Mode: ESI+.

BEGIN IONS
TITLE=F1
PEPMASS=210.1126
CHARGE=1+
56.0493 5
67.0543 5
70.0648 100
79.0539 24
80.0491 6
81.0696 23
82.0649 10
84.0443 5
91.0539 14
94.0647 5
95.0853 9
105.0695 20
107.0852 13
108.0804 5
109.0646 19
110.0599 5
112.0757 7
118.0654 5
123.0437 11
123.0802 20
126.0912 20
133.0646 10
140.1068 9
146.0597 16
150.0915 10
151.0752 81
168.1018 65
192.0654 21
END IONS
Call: Composition C11H16NO3+; not identified further. Estimated probability 1.00. Retention 132 s.
Assigned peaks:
  168.1018 C9H14NO2+
  151.0752 C9H11O2+
  150.0915 C9H12NO+
  146.0597 C9H8NO+
  140.1068 C8H14NO+
  133.0646 C9H9O+
  126.0912 C7H12NO+
  123.0802 C8H11O+
  123.0437 C7H7O2+
  118.0654 C8H8N+
  112.0757 C6H10NO+
  110.0599 C6H8NO+
  109.0646 C7H9O+
  108.0804 C7H10N+
  107.0852 C8H11+
  105.0695 C8H9+
  95.0853 C7H11+
  94.0647 C6H8N+
  91.0539 C7H7+
  84.0443 C4H6NO+
  82.0649 C5H8N+
  81.0696 C6H9+
  80.0491 C5H6N+
  79.0539 C6H7+
  70.0648 C4H8N+
  67.0543 C5H7+
  56.0493 C3H6N+

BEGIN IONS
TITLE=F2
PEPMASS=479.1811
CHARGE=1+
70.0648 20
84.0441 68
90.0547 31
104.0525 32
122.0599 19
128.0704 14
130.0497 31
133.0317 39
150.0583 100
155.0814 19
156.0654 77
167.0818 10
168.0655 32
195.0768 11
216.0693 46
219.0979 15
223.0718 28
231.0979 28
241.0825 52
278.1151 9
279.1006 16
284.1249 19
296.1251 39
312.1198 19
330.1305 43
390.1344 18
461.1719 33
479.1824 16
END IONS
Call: C18H31N4O9S+; most likely C18H30N4O9S as [M+H]+. No structure assigned. Likely class: Carboxylic acids and derivatives. Estimated probability 0.99. Retention 141 s.
Ranked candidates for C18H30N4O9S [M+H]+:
  8% CSCCC(NC(=O)CCC(NC(=O)C(N)CCC(=O)NC(C)C(=O)O)C(=O)O)C(=O)O (in silico)
  5% CSCCC(NC(=O)CCC(N)C(=O)NC(CCC(=O)NC(C)C(=O)O)C(=O)O)C(=O)O (in silico)
  87% something else
Assigned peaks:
  479.1824 C18H31N4O9S+ (precursor)
  312.1198 C15H20O7+•
  296.1251 C15H20O6+•
  284.1249 C14H20O6+•
  279.1006 C10H19N2O5S+
  241.0825 C10H13N2O5+
  231.0979 C9H15N2O5+
  223.0718 C10H11N2O4+
  219.0979 C8H15N2O5+
  216.0693 C9H14NO3S+
  195.0768 C9H11N2O3+
  168.0655 C8H10NO3+
  167.0818 C8H11N2O2+
  156.0654 C7H10NO3+
  155.0814 C7H11N2O2+
  150.0583 C5H12NO2S+
  133.0317 C5H9O2S+
  130.0497 C5H8NO3+
  128.0704 C6H10NO2+
  122.0599 C7H8NO+
  104.0525 C4H10NS+
  90.0547 C3H8NO2+
  84.0441 C4H6NO+
  70.0648 C4H8N+

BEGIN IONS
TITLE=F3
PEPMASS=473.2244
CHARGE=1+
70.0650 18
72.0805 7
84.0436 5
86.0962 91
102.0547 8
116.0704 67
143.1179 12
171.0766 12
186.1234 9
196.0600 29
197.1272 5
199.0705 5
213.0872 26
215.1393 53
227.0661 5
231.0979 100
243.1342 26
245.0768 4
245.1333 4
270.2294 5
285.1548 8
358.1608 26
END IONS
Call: C20H33N4O9+; most likely C20H32N4O9 as [M+H]+. No structure assigned. Likely class: Polypeptides. Estimated probability 0.99. Retention 139 s.
Ranked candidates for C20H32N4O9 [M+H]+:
  9% CC(C)CC(N)C(=O)NC(CCC(=O)O)C(=O)NC(CC(=O)O)C(=O)N1CCCC1C(=O)O (in silico)
  7% CCC(C)C(N)C(=O)NC(CCC(=O)O)C(=O)NC(CC(=O)O)C(=O)N1CCCC1C(=O)O (in silico)
  84% something else
Assigned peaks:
  358.1608 C15H24N3O7+
  245.0768 C9H13N2O6+
  243.1342 C11H19N2O4+
  231.0979 C9H15N2O5+
  227.0661 C9H11N2O5+
  215.1393 C10H19N2O3+
  213.0872 C9H13N2O4+
  199.0705 C8H11N2O4+
  197.1272 C10H17N2O2+
  196.0600 C9H10NO4+
  186.1234 C8H16N3O2+
  171.0766 C7H11N2O3+
  143.1179 C7H15N2O+
  116.0704 C5H10NO2+
  102.0547 C4H8NO2+
  86.0962 C5H12N+
  84.0436 C4H6NO+
  72.0805 C4H10N+
  70.0650 C4H8N+

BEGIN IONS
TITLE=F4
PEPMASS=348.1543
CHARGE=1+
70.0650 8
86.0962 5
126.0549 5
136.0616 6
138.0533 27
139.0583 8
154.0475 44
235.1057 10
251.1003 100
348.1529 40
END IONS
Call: C15H23N3NaO5+; most likely C15H23N3O5 as [M+Na]+. No structure assigned. Estimated probability 0.95. Retention 141 s.
Ranked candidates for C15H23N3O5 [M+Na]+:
  17% O=C(O)C1CCCN1C(=O)C1CCCN1C(=O)C1CC(O)CN1
  5% CC(=O)NC(C)C(=O)N1CCCC1C(=O)N1CCCC1C(=O)O (in silico)
  78% something else
Assigned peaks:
  348.1529 C15H23N3NaO5+ (precursor)
  251.1003 C10H16N2NaO4+
  235.1057 C10H16N2NaO3+
  154.0475 C5H9NNaO3+
  126.0549 C6H8NO2+
  86.0962 C5H12N+
  70.0650 C4H8N+

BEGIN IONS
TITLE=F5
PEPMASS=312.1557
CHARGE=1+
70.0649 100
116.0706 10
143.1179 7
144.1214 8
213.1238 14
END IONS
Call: C14H22N3O5+; most likely C14H21N3O5 as [M+H]+. No structure assigned. Likely class: Polypeptides. Estimated probability 1.00. Retention 136 s.
Ranked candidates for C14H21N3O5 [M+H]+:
  20% CC(=O)NCC(=O)N1CCCC1C(=O)N1CCCC1C(=O)O (in silico)
  80% something else
Assigned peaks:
  213.1238 C10H17N2O3+
  143.1179 C7H15N2O+
  116.0706 C5H10NO2+
  70.0649 C4H8N+

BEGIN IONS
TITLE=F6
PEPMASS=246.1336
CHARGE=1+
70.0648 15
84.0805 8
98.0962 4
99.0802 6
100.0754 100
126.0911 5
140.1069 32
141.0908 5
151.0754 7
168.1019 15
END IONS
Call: C11H20NO5+; most likely C11H19NO5 as [M+H]+. No structure assigned. Likely class: Carboxylic acids and derivatives. Estimated probability 0.86. Retention 131 s.
Assigned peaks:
  168.1019 C9H14NO2+
  151.0754 C9H11O2+
  141.0908 C8H13O2+
  140.1069 C8H14NO+
  126.0911 C7H12NO+
  100.0754 C5H10NO+
  99.0802 C6H11O+
  98.0962 C6H12N+
  84.0805 C5H10N+
  70.0648 C4H8N+

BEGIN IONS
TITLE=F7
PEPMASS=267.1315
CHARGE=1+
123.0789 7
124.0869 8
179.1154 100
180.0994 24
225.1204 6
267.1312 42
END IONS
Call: C11H20N2NaO4+; most likely C11H20N2O4 as [M+Na]+. No structure assigned. Likely class: Carboxylic acids and derivatives. Estimated probability 0.99. Retention 135 s.
Ranked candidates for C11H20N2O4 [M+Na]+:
  8% CC(=O)NCCCCCC(NC(C)=O)C(=O)O (in silico)
  7% CC(=O)NC(CCCCN(C)C(C)=O)C(=O)O (in silico)
  85% something else
Assigned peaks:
  267.1312 C11H20N2NaO4+ (precursor)
  225.1204 C9H18N2NaO3+
  180.0994 C8H15NNaO2+
  179.1154 C8H16N2NaO+

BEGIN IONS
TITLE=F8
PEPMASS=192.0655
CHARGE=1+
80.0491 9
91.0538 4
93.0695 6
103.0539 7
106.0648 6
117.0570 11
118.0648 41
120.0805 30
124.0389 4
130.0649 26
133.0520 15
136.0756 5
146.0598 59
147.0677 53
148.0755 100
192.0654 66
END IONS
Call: C10H10NO3+; most likely C10H9NO3 as [M+H]+. No structure assigned. Estimated probability 0.94. Retention 140 s.
Assigned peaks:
  192.0654 C10H10NO3+ (precursor)
  148.0755 C9H10NO+
  147.0677 C9H9NO+•
  146.0598 C9H8NO+
  136.0756 C8H10NO+
  133.0520 C8H7NO+•
  130.0649 C9H8N+
  124.0389 C6H6NO2+
  120.0805 C8H10N+
  118.0648 C8H8N+
  117.0570 C8H7N+•
  106.0648 C7H8N+
  103.0539 C8H7+
  93.0695 C7H9+
  91.0538 C7H7+
  80.0491 C5H6N+

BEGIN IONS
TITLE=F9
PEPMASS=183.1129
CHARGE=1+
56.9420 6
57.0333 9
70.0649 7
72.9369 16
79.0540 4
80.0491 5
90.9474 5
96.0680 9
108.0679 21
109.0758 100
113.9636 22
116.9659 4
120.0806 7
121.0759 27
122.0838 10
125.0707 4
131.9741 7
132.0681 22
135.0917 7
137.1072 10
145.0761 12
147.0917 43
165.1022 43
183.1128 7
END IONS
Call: C9H15N2O2+; most likely C9H14N2O2 as [M+H]+. No structure assigned. Estimated probability 0.75. Retention 137 s.
Assigned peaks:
  183.1128 C9H15N2O2+ (precursor)
  165.1022 C9H13N2O+
  147.0917 C9H11N2+
  137.1072 C8H13N2+
  135.0917 C8H11N2+
  132.0681 C8H8N2+•
  125.0707 C6H9N2O+
  122.0838 C7H10N2+•
  121.0759 C7H9N2+
  120.0806 C8H10N+
  109.0758 C6H9N2+
  108.0679 C6H8N2+•
  80.0491 C5H6N+
  79.0540 C6H7+
  70.0649 C4H8N+
  57.0333 C3H5O+

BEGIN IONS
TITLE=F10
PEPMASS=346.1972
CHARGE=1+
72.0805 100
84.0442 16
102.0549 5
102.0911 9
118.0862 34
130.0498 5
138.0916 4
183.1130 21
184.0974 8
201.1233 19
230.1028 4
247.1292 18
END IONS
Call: C15H28N3O6+; most likely C15H27N3O6 as [M+H]+. No structure assigned. Likely class: Polypeptides. Estimated probability 0.96. Retention 141 s.
Ranked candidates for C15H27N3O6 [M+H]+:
  49% Glu-Val-Val, CC(C)C(NC(=O)C(NC(=O)C(N)CCC(=O)O)C(C)C)C(=O)O
  6% Val-Glu-Val, CC(C)C(N)C(=O)NC(CCC(=O)O)C(=O)NC(C(=O)O)C(C)C
  45% something else
Assigned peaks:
  247.1292 C10H19N2O5+
  230.1028 C10H16NO5+
  201.1233 C9H17N2O3+
  184.0974 C9H14NO3+
  183.1130 C9H15N2O2+
  138.0916 C8H12NO+
  130.0498 C5H8NO3+
  118.0862 C5H12NO2+
  102.0911 C5H12NO+
  102.0549 C4H8NO2+
  84.0442 C4H6NO+
  72.0805 C4H10N+

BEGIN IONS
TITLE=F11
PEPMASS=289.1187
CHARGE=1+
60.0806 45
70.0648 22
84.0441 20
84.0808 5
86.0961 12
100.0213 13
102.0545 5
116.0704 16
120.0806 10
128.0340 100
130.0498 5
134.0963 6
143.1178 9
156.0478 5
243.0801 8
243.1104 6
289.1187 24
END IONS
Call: Tentative composition C15H17N2O4+. Estimated probability 0.65. Retention 134 s.
Assigned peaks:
  289.1187 C15H17N2O4+ (precursor)
  134.0963 C9H12N+
  130.0498 C5H8NO3+
  128.0340 C5H6NO3+
  120.0806 C8H10N+
  116.0704 C5H10NO2+
  102.0545 C4H8NO2+
  86.0961 C5H12N+
  84.0808 C5H10N+
  84.0441 C4H6NO+
  70.0648 C4H8N+
  60.0806 C3H10N+

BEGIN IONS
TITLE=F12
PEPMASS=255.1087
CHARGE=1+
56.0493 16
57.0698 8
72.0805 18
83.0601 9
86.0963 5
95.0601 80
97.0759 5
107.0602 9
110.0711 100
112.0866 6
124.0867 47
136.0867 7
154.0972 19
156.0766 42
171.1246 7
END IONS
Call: C10H15N4O4+; most likely C10H14N4O4 as [M+H]+. No structure assigned. Likely class: Carboxylic acids and derivatives. Estimated probability 0.96. Retention 142 s.
Assigned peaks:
  171.1246 C7H15N4O+
  156.0766 C6H10N3O2+
  154.0972 C7H12N3O+
  136.0867 C7H10N3+
  124.0867 C6H10N3+
  112.0866 C5H10N3+
  110.0711 C5H8N3+
  107.0602 C6H7N2+
  97.0759 C5H9N2+
  95.0601 C5H7N2+
  86.0963 C5H12N+
  83.0601 C4H7N2+
  72.0805 C4H10N+
  57.0698 C4H9+
  56.0493 C3H6N+

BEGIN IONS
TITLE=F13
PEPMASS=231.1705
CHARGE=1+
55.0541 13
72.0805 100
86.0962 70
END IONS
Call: [M+H]+, C11H22N2O3, CCC(C)C(NC(=O)C(N)C(C)C)C(=O)O, ValylIsoleucine [level 2] Regioisomers cannot be ruled out by MS2. Class: Carboxylic acids and derivatives. Retention 142 s.
Assigned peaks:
  86.0962 C5H12N+
  72.0805 C4H10N+
  55.0541 C4H7+

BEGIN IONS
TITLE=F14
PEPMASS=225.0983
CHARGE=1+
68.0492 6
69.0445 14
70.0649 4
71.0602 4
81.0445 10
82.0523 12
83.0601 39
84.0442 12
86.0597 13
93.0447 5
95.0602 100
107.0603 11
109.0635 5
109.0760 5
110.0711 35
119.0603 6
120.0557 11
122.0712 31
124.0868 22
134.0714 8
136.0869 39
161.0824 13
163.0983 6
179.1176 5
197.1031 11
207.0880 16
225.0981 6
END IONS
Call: C9H13N4O3+; most likely C9H12N4O3 as [M+H]+. No structure assigned. Likely class: Carboxylic acids and derivatives. Estimated probability 0.90. Retention 141 s.
Assigned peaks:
  225.0981 C9H13N4O3+ (precursor)
  207.0880 C9H11N4O2+
  197.1031 C8H13N4O2+
  163.0983 C8H11N4+
  161.0824 C8H9N4+
  136.0869 C7H10N3+
  134.0714 C7H8N3+
  124.0868 C6H10N3+
  122.0712 C6H8N3+
  120.0557 C6H6N3+
  119.0603 C7H7N2+
  110.0711 C5H8N3+
  109.0760 C6H9N2+
  107.0603 C6H7N2+
  95.0602 C5H7N2+
  93.0447 C5H5N2+
  86.0597 C4H8NO+
  84.0442 C4H6NO+
  83.0601 C4H7N2+
  81.0445 C4H5N2+
  71.0602 C3H7N2+
  70.0649 C4H8N+
  69.0445 C3H5N2+
  68.0492 C4H6N+

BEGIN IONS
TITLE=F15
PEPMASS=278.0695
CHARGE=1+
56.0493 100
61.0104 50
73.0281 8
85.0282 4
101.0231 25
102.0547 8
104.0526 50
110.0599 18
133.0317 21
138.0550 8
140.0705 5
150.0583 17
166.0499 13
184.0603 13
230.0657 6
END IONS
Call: C10H16NO6S+; most likely C10H15NO6S as [M+H]+. No structure assigned. Likely class: Carboxylic acids and derivatives. Estimated probability 0.99. Retention 138 s.
Ranked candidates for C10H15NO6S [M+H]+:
  11% CSCCC(NC(=O)CCC(=O)C(=O)O)C(=O)O (in silico)
  5% CSCCC(NC(=O)C(=O)CCC(=O)O)C(=O)O (in silico)
  84% something else
Assigned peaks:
  230.0657 C9H12NO6+
  184.0603 C8H10NO4+
  166.0499 C8H8NO3+
  150.0583 C5H12NO2S+
  140.0705 C7H10NO2+
  138.0550 C7H8NO2+
  133.0317 C5H9O2S+
  110.0599 C6H8NO+
  104.0526 C4H10NS+
  102.0547 C4H8NO2+
  101.0231 C4H5O3+
  85.0282 C4H5O2+
  73.0281 C3H5O2+
  61.0104 C2H5S+
  56.0493 C3H6N+

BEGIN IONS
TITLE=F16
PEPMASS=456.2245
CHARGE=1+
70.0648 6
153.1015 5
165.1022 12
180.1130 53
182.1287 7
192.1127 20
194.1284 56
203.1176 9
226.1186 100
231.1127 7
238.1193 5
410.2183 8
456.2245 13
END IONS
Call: Composition C23H30N5O5+; not identified further. Estimated probability 0.97. Retention 141 s.
Assigned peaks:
  456.2245 C23H30N5O5+ (precursor)
  410.2183 C22H28N5O3+
  231.1127 C13H15N2O2+
  226.1186 C10H16N3O3+
  203.1176 C12H15N2O+
  194.1284 C10H16N3O+
  192.1127 C10H14N3O+
  182.1287 C9H16N3O+
  180.1130 C9H14N3O+
  165.1022 C9H13N2O+
  153.1015 C8H13N2O+
  70.0648 C4H8N+

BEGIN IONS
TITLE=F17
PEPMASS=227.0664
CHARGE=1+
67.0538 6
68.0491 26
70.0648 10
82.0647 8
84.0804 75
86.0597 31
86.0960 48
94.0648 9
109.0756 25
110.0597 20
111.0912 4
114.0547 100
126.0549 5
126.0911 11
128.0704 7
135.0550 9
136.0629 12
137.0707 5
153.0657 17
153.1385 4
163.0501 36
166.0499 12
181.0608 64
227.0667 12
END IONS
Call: C9H11N2O5+; most likely C9H10N2O5 as [M+H]+. No structure assigned. Estimated probability 0.84. Retention 132 s.
Assigned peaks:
  227.0667 C9H11N2O5+ (precursor)
  181.0608 C8H9N2O3+
  166.0499 C8H8NO3+
  163.0501 C8H7N2O2+
  153.0657 C7H9N2O2+
  137.0707 C7H9N2O+
  136.0629 C7H8N2O+•
  135.0550 C7H7N2O+
  128.0704 C6H10NO2+
  126.0549 C6H8NO2+
  114.0547 C5H8NO2+
  111.0912 C6H11N2+
  110.0597 C6H8NO+
  109.0756 C6H9N2+
  94.0648 C6H8N+
  86.0597 C4H8NO+
  82.0647 C5H8N+
  70.0648 C4H8N+
  68.0491 C4H6N+
  67.0538 C5H7+

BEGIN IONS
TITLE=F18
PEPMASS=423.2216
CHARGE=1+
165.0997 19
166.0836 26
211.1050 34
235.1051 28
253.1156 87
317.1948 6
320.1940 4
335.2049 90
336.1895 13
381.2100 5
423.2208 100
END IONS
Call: C18H32N4NaO6+; most likely C18H32N4O6 as [M+Na]+. No structure assigned. Estimated probability 0.98. Retention 136 s.
Ranked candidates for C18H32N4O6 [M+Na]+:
  45% CC(=O)NCCCCC(NC(=O)C(CCCCNC(C)=O)NC(C)=O)C(=O)O
  55% something else
Assigned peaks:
  423.2208 C18H32N4NaO6+ (precursor)
  381.2100 C16H30N4NaO5+
  336.1895 C15H27N3NaO4+
  335.2049 C15H28N4NaO3+
  320.1940 C15H27N3NaO3+
  253.1156 C10H18N2NaO4+
  235.1051 C10H16N2NaO3+
  211.1050 C8H16N2NaO3+
  166.0836 C7H13NNaO2+
  165.0997 C7H14N2NaO+

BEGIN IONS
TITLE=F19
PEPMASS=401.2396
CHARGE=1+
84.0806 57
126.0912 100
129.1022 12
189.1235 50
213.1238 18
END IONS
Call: C18H33N4O6+; most likely C18H32N4O6 as [M+H]+. No structure assigned. Likely class: Carboxylic acids and derivatives. Estimated probability 1.00. Retention 136 s.
Ranked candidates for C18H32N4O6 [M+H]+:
  43% CC(=O)NCCCCC(NC(=O)C(CCCCNC(C)=O)NC(C)=O)C(=O)O
  57% something else
Assigned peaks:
  213.1238 C10H17N2O3+
  189.1235 C8H17N2O3+
  129.1022 C6H13N2O+
  126.0912 C7H12NO+
  84.0806 C5H10N+

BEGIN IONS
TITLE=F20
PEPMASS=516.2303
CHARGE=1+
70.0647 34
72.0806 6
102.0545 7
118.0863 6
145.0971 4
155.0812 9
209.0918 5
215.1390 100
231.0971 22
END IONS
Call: C21H34N5O10+; most likely C21H33N5O10 as [M+H]+. No structure assigned. Estimated probability 0.97. Retention 135 s.
Assigned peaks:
  231.0971 C9H15N2O5+
  215.1390 C10H19N2O3+
  209.0918 C10H13N2O3+
  155.0812 C7H11N2O2+
  145.0971 C6H13N2O2+
  118.0863 C5H12NO2+
  102.0545 C4H8NO2+
  72.0806 C4H10N+
  70.0647 C4H8N+

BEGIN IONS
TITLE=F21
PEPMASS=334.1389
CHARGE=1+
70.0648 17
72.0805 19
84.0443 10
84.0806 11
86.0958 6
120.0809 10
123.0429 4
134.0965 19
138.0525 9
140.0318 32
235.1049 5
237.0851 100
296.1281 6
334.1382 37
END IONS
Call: C14H21N3NaO5+; most likely C14H21N3O5 as [M+Na]+. No structure assigned. Likely class: Polypeptides. Estimated probability 0.98. Retention 136 s.
Ranked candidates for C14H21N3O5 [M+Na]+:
  15% CC(=O)NCC(=O)N1CCCC1C(=O)N1CCCC1C(=O)O (in silico)
  4% CC(NC=O)C(=O)N1CCCC1C(=O)N1CCCC1C(=O)O (in silico)
  81% something else
Assigned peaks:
  334.1382 C14H21N3NaO5+ (precursor)
  237.0851 C9H14N2NaO4+
  235.1049 C10H16N2NaO3+
  140.0318 C4H7NNaO3+
  138.0525 C5H9NNaO2+
  134.0965 C9H12N+
  120.0809 C8H10N+
  86.0958 C5H12N+
  84.0806 C5H10N+
  84.0443 C4H6NO+
  72.0805 C4H10N+
  70.0648 C4H8N+

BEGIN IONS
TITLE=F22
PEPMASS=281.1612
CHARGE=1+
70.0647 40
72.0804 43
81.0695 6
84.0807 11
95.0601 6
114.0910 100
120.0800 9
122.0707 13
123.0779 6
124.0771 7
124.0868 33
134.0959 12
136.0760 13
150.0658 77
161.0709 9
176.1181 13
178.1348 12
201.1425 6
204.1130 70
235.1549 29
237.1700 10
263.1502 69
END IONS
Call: C13H21N4O3+; most likely C13H20N4O3 as [M+H]+. No structure assigned. Estimated probability 0.94. Retention 140 s.
Assigned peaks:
  263.1502 C13H19N4O2+
  237.1700 C12H21N4O+
  235.1549 C12H19N4O+
  204.1130 C11H14N3O+
  176.1181 C10H14N3+
  161.0709 C9H9N2O+
  150.0658 C7H8N3O+
  136.0760 C8H10NO+
  134.0959 C9H12N+
  124.0868 C6H10N3+
  122.0707 C6H8N3+
  120.0800 C8H10N+
  114.0910 C6H12NO+
  95.0601 C5H7N2+
  84.0807 C5H10N+
  81.0695 C6H9+
  72.0804 C4H10N+
  70.0647 C4H8N+

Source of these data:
Source: Amycolatopsis japonicum
Instrument: Orbitrap ID-X
Study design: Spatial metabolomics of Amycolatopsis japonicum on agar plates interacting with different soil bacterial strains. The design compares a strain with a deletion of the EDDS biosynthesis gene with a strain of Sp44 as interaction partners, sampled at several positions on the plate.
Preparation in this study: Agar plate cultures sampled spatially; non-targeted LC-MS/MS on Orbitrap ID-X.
Run details: genotype: EDDS gene deletion mutant; setting: agar plate
Study: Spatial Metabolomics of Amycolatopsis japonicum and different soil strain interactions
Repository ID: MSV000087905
